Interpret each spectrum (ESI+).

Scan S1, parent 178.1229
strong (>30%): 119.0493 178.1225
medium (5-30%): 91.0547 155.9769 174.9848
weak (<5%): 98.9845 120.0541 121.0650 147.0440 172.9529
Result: Composition C11H16NO+; not identified further. RT 1.8 min.
Fragment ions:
- 91.0547 C7H7+ (C4H9NO lost)
- 119.0493 C8H7O+ (C3H9N lost)
- 121.0650 C8H9O+ (C3H7N lost)
- 178.1225 C11H16NO+ (precursor)

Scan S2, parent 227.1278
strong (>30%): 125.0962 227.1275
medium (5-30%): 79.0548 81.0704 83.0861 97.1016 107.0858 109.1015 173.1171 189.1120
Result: Composition C12H19O4+; not identified further. RT 2.6 min.
Fragment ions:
- 79.0548 C6H7+ (C6H12O4 lost)
- 81.0704 C6H9+ (C6H10O4 lost)
- 83.0861 C6H11+ (C6H8O4 lost)
- 97.1016 C7H13+ (C5H6O4 lost)
- 107.0858 C8H11+ (C4H8O4 lost)
- 109.1015 C8H13+ (C4H6O4 lost)
- 125.0962 C8H13O+ (C4H6O3 lost)
- 173.1171 C9H17O3+ (C3H2O lost)
- 189.1120 C9H17O4+ (C3H2 lost)
- 227.1275 C12H19O4+ (precursor)

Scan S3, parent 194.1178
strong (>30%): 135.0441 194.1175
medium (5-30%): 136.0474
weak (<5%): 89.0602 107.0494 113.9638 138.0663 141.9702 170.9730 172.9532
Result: Composition C11H16NO2+; not identified further. RT 1.6 min.
Fragment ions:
- 107.0494 C7H7O+ (C4H9NO lost)
- 135.0441 C8H7O2+ (C3H9N lost)
- 194.1175 C11H16NO2+ (precursor)

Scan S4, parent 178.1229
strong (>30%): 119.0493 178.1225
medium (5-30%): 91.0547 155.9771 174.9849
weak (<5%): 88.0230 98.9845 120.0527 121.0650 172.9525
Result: Composition C11H16NO+; not identified further. RT 2.1 min.
Fragment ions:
- 91.0547 C7H7+ (C4H9NO lost)
- 119.0493 C8H7O+ (C3H9N lost)
- 121.0650 C8H9O+ (C3H7N lost)
- 178.1225 C11H16NO+ (precursor)

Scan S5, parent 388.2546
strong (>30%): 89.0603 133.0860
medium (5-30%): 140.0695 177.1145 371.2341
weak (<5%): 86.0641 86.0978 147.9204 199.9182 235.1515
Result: Composition C16H38NO9+; not identified further. Class: Organooxygen compounds. RT 1.9 min.
Fragment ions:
- 89.0603 C4H9O2+
- 177.1145 C11H15NO+•

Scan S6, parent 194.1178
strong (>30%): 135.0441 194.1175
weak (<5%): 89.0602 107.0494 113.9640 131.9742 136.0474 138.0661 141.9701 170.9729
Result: Composition C11H16NO2+; not identified further. RT 1.9 min.
Fragment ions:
- 107.0494 C7H7O+ (C4H9NO lost)
- 135.0441 C8H7O2+ (C3H9N lost)
- 194.1175 C11H16NO2+ (precursor)

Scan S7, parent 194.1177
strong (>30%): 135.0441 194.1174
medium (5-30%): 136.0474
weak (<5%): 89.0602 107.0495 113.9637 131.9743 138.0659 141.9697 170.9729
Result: Composition C11H16NO2+; not identified further. RT 2.1 min.
Fragment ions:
- 107.0495 C7H7O+ (C4H9NO lost)
- 135.0441 C8H7O2+ (C3H9N lost)
- 194.1174 C11H16NO2+ (precursor)

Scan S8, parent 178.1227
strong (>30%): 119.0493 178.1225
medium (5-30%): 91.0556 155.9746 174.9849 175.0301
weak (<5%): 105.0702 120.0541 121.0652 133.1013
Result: Composition C11H16NO+; not identified further. RT 2.3 min.
Fragment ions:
- 105.0702 C8H9+ (C3H7NO lost)
- 119.0493 C8H7O+ (C3H9N lost)
- 121.0652 C8H9O+ (C3H7N lost)
- 178.1225 C11H16NO+ (precursor)

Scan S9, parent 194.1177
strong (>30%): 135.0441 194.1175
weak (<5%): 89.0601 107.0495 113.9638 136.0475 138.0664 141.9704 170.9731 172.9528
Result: Composition C11H16NO2+; not identified further. RT 2.0 min.
Fragment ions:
- 107.0495 C7H7O+ (C4H9NO lost)
- 135.0441 C8H7O2+ (C3H9N lost)
- 194.1175 C11H16NO2+ (precursor)

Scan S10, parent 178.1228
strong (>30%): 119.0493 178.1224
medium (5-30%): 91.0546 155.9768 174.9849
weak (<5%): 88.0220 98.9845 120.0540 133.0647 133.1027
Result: Composition C11H16NO+; not identified further. RT 2.4 min.
Fragment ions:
- 91.0546 C7H7+ (C4H9NO lost)
- 119.0493 C8H7O+ (C3H9N lost)
- 133.0647 C9H9O+ (C2H7N lost)
- 178.1224 C11H16NO+ (precursor)

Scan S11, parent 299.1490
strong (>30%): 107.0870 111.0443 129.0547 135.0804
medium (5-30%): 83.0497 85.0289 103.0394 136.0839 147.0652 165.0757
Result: Likely formula C15H22O6 ([M+H]+, ion C15H23O6+). RT 2.8 min.
Fragment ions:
- 83.0497 C5H7O+
- 85.0289 C4H5O2+
- 103.0394 C4H7O3+ (C11H16O3 lost)
- 111.0443 C6H7O2+ (C9H16O4 lost)
- 129.0547 C6H9O3+ (C9H14O3 lost)
- 135.0804 C9H11O+ (C6H12O5 lost)
- 147.0652 C6H11O4+ (C9H12O2 lost)
- 165.0757 C6H13O5+ (C9H10O lost)
Possible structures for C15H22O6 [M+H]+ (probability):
- 0.17 Cc1ccc(C2OCC(O)C(C(O)C(O)CO)O2)cc1C
- 0.08 Cc1ccc(C2OC(CO)C(O)C(C(O)CO)O2)cc1C
- 0.06 Cc1ccc(C2OCC(O)C(C(O)C(O)CO)O2)c(C)c1
- 0.69 none of these

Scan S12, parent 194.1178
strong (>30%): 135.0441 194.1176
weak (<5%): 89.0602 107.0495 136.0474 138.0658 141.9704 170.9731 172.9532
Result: Composition C11H16NO2+; not identified further. RT 1.3 min.
Fragment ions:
- 107.0495 C7H7O+ (C4H9NO lost)
- 135.0441 C8H7O2+ (C3H9N lost)
- 194.1176 C11H16NO2+ (precursor)

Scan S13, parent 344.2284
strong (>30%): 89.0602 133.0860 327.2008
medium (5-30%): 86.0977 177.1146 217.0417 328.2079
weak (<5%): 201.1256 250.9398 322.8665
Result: [M+NH4]+ of C14H30O8: heptaethylene glycol, OCCOCCOCCOCCOCCOCCOCCO. RT 1.7 min.
Fragment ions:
- 89.0602 C4H9O2+
- 177.1146 C11H15NO+•
- 327.2008 C14H31O8+ (NH3 lost)
Possible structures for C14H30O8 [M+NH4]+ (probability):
- 0.94 heptaethylene glycol, OCCOCCOCCOCCOCCOCCOCCO
- 0.06 none of these

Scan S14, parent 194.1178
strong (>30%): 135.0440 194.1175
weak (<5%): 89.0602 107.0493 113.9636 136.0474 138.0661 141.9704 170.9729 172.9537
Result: Composition C11H16NO2+; not identified further. RT 1.7 min.
Fragment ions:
- 107.0493 C7H7O+ (C4H9NO lost)
- 135.0440 C8H7O2+ (C3H9N lost)
- 194.1175 C11H16NO2+ (precursor)

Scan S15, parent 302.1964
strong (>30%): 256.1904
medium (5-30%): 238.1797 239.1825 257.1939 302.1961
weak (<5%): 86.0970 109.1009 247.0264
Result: Likely formula C15H27NO5 ([M+H]+, ion C15H28NO5+). RT 2.3 min.
Fragment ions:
- 238.1797 C14H24NO2+ (CH2O2 + H2O lost)
- 256.1904 C14H26NO3+ (CH2O2 lost)
- 302.1961 C15H28NO5+ (precursor)

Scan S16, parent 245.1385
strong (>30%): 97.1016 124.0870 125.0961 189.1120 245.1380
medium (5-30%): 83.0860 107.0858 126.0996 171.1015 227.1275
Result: Composition C12H21O5+; not identified further. RT 2.5 min.
Fragment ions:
- 83.0860 C6H11+ (C6H10O5 lost)
- 97.1016 C7H13+ (C5H8O5 lost)
- 107.0858 C8H11+ (C4H10O5 lost)
- 125.0961 C8H13O+ (C4H8O4 lost)
- 171.1015 C9H15O3+ (C3H6O2 lost)
- 189.1120 C9H17O4+ (C3H4O lost)
- 227.1275 C12H19O4+ (H2O lost)
- 245.1380 C12H21O5+ (precursor)

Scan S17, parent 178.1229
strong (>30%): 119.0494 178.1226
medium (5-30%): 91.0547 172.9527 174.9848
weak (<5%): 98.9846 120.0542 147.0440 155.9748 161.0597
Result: Composition C11H16NO+; not identified further. RT 1.4 min.
Fragment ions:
- 91.0547 C7H7+ (C4H9NO lost)
- 119.0494 C8H7O+ (C3H9N lost)
- 178.1226 C11H16NO+ (precursor)

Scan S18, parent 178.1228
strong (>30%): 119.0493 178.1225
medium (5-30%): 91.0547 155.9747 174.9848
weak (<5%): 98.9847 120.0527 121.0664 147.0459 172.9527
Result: Composition C11H16NO+; not identified further. RT 1.5 min.
Fragment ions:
- 91.0547 C7H7+ (C4H9NO lost)
- 119.0493 C8H7O+ (C3H9N lost)
- 178.1225 C11H16NO+ (precursor)

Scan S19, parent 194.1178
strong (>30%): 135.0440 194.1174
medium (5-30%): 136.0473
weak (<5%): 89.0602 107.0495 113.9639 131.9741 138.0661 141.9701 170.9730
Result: Composition C11H16NO2+; not identified further. RT 1.8 min.
Fragment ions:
- 107.0495 C7H7O+ (C4H9NO lost)
- 135.0440 C8H7O2+ (C3H9N lost)
- 194.1174 C11H16NO2+ (precursor)

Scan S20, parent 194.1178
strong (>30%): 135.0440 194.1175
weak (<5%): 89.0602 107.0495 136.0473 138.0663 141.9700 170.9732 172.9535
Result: Composition C11H16NO2+; not identified further. RT 1.4 min.
Fragment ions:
- 107.0495 C7H7O+ (C4H9NO lost)
- 135.0440 C8H7O2+ (C3H9N lost)
- 194.1175 C11H16NO2+ (precursor)

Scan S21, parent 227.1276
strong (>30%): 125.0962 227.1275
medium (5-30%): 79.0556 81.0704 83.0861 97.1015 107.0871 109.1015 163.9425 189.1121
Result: Composition C12H19O4+; not identified further. RT 2.5 min.
Fragment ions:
- 81.0704 C6H9+ (C6H10O4 lost)
- 83.0861 C6H11+ (C6H8O4 lost)
- 97.1015 C7H13+ (C5H6O4 lost)
- 109.1015 C8H13+ (C4H6O4 lost)
- 125.0962 C8H13O+ (C4H6O3 lost)
- 189.1121 C9H17O4+ (C3H2 lost)
- 227.1275 C12H19O4+ (precursor)

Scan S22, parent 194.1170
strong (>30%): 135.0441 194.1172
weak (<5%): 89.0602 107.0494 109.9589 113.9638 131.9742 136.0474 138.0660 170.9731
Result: Composition C11H16NO2+; not identified further. RT 2.2 min.
Fragment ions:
- 107.0494 C7H7O+ (C4H9NO lost)
- 135.0441 C8H7O2+ (C3H9N lost)
- 194.1172 C11H16NO2+ (precursor)

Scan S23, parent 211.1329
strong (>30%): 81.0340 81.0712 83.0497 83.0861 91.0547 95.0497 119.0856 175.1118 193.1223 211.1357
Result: Composition C12H19O3+; not identified further. RT 2.5 min.
Fragment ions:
- 81.0340 C5H5O+ (C7H14O2 lost)
- 83.0497 C5H7O+ (C7H12O2 lost)
- 83.0861 C6H11+ (C6H8O3 lost)
- 91.0547 C7H7+ (C5H12O3 lost)
- 95.0497 C6H7O+ (C6H12O2 lost)
- 119.0856 C9H11+ (C3H8O3 lost)
- 175.1118 C12H15O+ (2 H2O lost)
- 193.1223 C12H17O2+ (H2O lost)
- 211.1357 C12H19O3+ (precursor)
Possible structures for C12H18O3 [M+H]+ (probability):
- 0.29 2-furan-octanoic acid, O=C(O)CCCCCCCc1ccco1
- 0.71 none of these

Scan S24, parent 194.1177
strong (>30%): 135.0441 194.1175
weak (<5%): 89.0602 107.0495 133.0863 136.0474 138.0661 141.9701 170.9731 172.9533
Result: Composition C11H16NO2+; not identified further. RT 1.5 min.
Fragment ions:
- 107.0495 C7H7O+ (C4H9NO lost)
- 135.0441 C8H7O2+ (C3H9N lost)
- 194.1175 C11H16NO2+ (precursor)

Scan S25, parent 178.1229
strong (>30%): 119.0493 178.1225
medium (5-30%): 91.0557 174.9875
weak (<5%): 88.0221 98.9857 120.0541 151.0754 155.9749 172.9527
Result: Composition C11H16NO+; not identified further. RT 1.9 min.
Fragment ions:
- 119.0493 C8H7O+ (C3H9N lost)
- 178.1225 C11H16NO+ (precursor)

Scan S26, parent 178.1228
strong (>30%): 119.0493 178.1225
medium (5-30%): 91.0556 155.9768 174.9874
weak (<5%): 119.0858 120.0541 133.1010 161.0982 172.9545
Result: Composition C11H16NO+; not identified further. RT 2.6 min.
Fragment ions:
- 119.0493 C8H7O+ (C3H9N lost)
- 119.0858 C9H11+ (C2H5NO lost)
- 178.1225 C11H16NO+ (precursor)

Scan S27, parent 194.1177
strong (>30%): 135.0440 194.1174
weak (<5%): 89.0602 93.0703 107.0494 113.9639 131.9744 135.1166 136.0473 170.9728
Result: Composition C11H16NO2+; not identified further. RT 2.6 min.
Fragment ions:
- 93.0703 C7H9+ (C4H7NO2 lost)
- 107.0494 C7H7O+ (C4H9NO lost)
- 135.0440 C8H7O2+ (C3H9N lost)
- 194.1174 C11H16NO2+ (precursor)

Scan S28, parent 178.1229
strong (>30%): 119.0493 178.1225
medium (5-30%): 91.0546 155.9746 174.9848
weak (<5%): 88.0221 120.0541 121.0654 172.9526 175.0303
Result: Composition C11H16NO+; not identified further. RT 2.5 min.
Fragment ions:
- 91.0546 C7H7+ (C4H9NO lost)
- 119.0493 C8H7O+ (C3H9N lost)
- 121.0654 C8H9O+ (C3H7N lost)
- 178.1225 C11H16NO+ (precursor)

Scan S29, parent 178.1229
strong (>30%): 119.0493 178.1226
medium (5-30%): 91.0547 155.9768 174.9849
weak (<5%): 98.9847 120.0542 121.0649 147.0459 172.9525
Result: Composition C11H16NO+; not identified further. RT 2.0 min.
Fragment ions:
- 91.0547 C7H7+ (C4H9NO lost)
- 119.0493 C8H7O+ (C3H9N lost)
- 121.0649 C8H9O+ (C3H7N lost)
- 178.1226 C11H16NO+ (precursor)

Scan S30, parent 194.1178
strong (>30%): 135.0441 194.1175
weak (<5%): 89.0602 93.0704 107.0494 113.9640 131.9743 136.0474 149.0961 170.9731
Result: Composition C11H16NO2+; not identified further. RT 2.5 min.
Fragment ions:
- 93.0704 C7H9+ (C4H7NO2 lost)
- 107.0494 C7H7O+ (C4H9NO lost)
- 135.0441 C8H7O2+ (C3H9N lost)
- 149.0961 C10H13O+ (CH3NO lost)
- 194.1175 C11H16NO2+ (precursor)

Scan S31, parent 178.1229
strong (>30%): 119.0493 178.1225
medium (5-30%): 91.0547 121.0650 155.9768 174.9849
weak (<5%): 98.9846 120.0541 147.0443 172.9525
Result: Composition C11H16NO+; not identified further. RT 1.6 min.
Fragment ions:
- 91.0547 C7H7+ (C4H9NO lost)
- 119.0493 C8H7O+ (C3H9N lost)
- 121.0650 C8H9O+ (C3H7N lost)
- 178.1225 C11H16NO+ (precursor)

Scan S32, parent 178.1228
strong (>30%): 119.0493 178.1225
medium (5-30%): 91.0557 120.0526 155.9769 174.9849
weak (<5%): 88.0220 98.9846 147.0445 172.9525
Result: Composition C11H16NO+; not identified further. RT 2.2 min.
Fragment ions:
- 119.0493 C8H7O+ (C3H9N lost)
- 178.1225 C11H16NO+ (precursor)

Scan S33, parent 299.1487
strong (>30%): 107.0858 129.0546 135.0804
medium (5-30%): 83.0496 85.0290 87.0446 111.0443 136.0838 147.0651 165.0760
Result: Likely formula C15H22O6 ([M+H]+, ion C15H23O6+). RT 2.6 min.
Fragment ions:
- 83.0496 C5H7O+
- 85.0290 C4H5O2+
- 87.0446 C4H7O2+
- 107.0858 C8H11+ (C7H12O6 lost)
- 111.0443 C6H7O2+ (C9H16O4 lost)
- 129.0546 C6H9O3+ (C9H14O3 lost)
- 135.0804 C9H11O+ (C6H12O5 lost)
- 147.0651 C6H11O4+ (C9H12O2 lost)
- 165.0760 C6H13O5+ (C9H10O lost)
Possible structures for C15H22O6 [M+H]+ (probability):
- 0.17 Cc1ccc(C2OCC(O)C(C(O)C(O)CO)O2)cc1C
- 0.08 Cc1ccc(C2OC(CO)C(O)C(C(O)CO)O2)cc1C
- 0.06 Cc1ccc(C2OCC(O)C(C(O)C(O)CO)O2)c(C)c1
- 0.69 none of these

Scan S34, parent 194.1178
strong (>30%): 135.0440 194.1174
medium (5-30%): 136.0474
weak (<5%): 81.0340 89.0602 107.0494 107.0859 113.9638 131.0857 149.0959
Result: Composition C11H16NO2+; not identified further. RT 2.4 min.
Fragment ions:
- 81.0340 C5H5O+ (C6H11NO lost)
- 107.0494 C7H7O+ (C4H9NO lost)
- 107.0859 C8H11+ (C3H5NO2 lost)
- 131.0857 C10H11+ (CH5NO2 lost)
- 135.0440 C8H7O2+ (C3H9N lost)
- 149.0959 C10H13O+ (CH3NO lost)
- 194.1174 C11H16NO2+ (precursor)

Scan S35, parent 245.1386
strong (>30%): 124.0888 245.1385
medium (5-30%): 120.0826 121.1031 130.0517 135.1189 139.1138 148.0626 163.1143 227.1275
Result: Composition C12H21O5+; not identified further. This ion alone may not settle the call. RT 2.4 min.
Fragment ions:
- 227.1275 C12H19O4+ (H2O lost)
- 245.1385 C12H21O5+ (precursor)

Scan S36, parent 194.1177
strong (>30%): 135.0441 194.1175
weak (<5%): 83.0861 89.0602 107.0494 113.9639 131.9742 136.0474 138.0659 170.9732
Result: Composition C11H16NO2+; not identified further. RT 2.3 min.
Fragment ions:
- 107.0494 C7H7O+ (C4H9NO lost)
- 135.0441 C8H7O2+ (C3H9N lost)
- 194.1175 C11H16NO2+ (precursor)

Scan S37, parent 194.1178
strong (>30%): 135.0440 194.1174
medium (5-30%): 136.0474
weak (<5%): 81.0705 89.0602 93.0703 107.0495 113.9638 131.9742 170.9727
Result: Composition C11H16NO2+; not identified further. RT 2.7 min.
Fragment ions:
- 81.0705 C6H9+ (C5H7NO2 lost)
- 93.0703 C7H9+ (C4H7NO2 lost)
- 107.0495 C7H7O+ (C4H9NO lost)
- 135.0440 C8H7O2+ (C3H9N lost)
- 194.1174 C11H16NO2+ (precursor)

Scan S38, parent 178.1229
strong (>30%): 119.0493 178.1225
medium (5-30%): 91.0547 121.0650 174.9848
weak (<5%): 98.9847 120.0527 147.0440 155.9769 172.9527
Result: Composition C11H16NO+; not identified further. RT 1.5 min.
Fragment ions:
- 91.0547 C7H7+ (C4H9NO lost)
- 119.0493 C8H7O+ (C3H9N lost)
- 121.0650 C8H9O+ (C3H7N lost)
- 178.1225 C11H16NO+ (precursor)

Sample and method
Organism listed for the study: Homo sapiens
MS platform: Q Exactive
Preparation in this study: Soil swab extracts analysed by LC-MS/MS on a Q Exactive; injection blanks and an extraction blank included.
Run details: setting: pine forest; treatment: corpse decomposition; time: 14 days since placement; health: post rupture; material: soil beneath corpse left hip
Study: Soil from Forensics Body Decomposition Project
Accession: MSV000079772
